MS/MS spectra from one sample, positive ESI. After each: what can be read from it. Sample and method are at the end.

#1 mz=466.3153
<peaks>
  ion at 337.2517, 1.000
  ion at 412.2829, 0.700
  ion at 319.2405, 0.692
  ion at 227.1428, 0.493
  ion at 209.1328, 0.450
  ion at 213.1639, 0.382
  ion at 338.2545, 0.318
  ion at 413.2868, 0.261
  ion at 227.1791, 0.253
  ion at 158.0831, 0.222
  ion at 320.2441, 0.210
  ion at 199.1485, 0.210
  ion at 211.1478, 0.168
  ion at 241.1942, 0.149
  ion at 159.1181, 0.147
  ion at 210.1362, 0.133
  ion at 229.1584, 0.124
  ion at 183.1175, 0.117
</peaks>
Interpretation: Fragments: 337.2517 C24H33O+, 319.2405 C24H31+, 227.1428 C16H19O+. Level 3: C26H43NO6 | [M+H]+ | glycocholic acid or isomer | CC(CCC(=O)NCC(=O)O)C1CCC2C3C(O)CC4CC(O)CCC4(C)C3CC(O)C12C. Belongs to Lipids and lipid-like molecules > Steroids and steroid derivatives. Observed at 593 s.

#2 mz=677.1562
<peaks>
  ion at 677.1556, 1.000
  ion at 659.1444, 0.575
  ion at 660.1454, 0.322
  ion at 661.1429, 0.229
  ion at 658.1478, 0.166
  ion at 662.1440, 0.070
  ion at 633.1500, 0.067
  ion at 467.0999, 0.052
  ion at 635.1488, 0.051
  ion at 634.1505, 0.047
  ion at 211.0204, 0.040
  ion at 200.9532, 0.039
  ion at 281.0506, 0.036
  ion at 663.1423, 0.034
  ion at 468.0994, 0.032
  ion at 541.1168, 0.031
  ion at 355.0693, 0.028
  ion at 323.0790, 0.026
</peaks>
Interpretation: Ion C24H30FN6O14S+; neutral C24H29FN6O14S, RDBE 13; structure open. Observed at 756 s.

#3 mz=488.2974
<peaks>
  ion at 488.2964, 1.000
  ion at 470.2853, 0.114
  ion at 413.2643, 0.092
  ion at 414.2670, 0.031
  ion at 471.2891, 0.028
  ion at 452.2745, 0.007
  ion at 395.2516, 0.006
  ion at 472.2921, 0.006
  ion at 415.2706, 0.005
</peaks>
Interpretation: Ion formula C26H43NNaO6+; adduct and structure open. Likely class: Steroids and steroid derivatives. (p = 0.99). Observed at 593 s.

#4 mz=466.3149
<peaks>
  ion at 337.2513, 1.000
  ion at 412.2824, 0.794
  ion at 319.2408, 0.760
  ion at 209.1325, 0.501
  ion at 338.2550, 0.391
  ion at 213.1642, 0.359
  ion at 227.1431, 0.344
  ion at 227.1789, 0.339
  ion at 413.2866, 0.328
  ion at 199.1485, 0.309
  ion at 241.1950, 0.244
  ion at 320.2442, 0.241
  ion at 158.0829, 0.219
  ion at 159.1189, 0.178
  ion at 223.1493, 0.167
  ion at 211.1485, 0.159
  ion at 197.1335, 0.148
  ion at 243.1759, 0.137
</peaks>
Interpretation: Fragment formulas: 337.2513 C24H33O+, 319.2408 C24H31+, 209.1325 C16H17+. C26H43NO6, [M+H]+: glycocholic acid or an isomer (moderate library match). CC(CCC(=O)NCC(=O)O)C1CCC2C3C(O)CC4CC(O)CCC4(C)C3CC(O)C12C. Compound class: Lipids and lipid-like molecules / Steroids and steroid derivatives. Observed at 589 s.

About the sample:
Source: Streptomyces
Acquired on: Bruker maXis ESI Quadrupole TOF
Sample metadata: extract: methanol, solid phase extraction; material: agar culture extract; medium: YPM agar
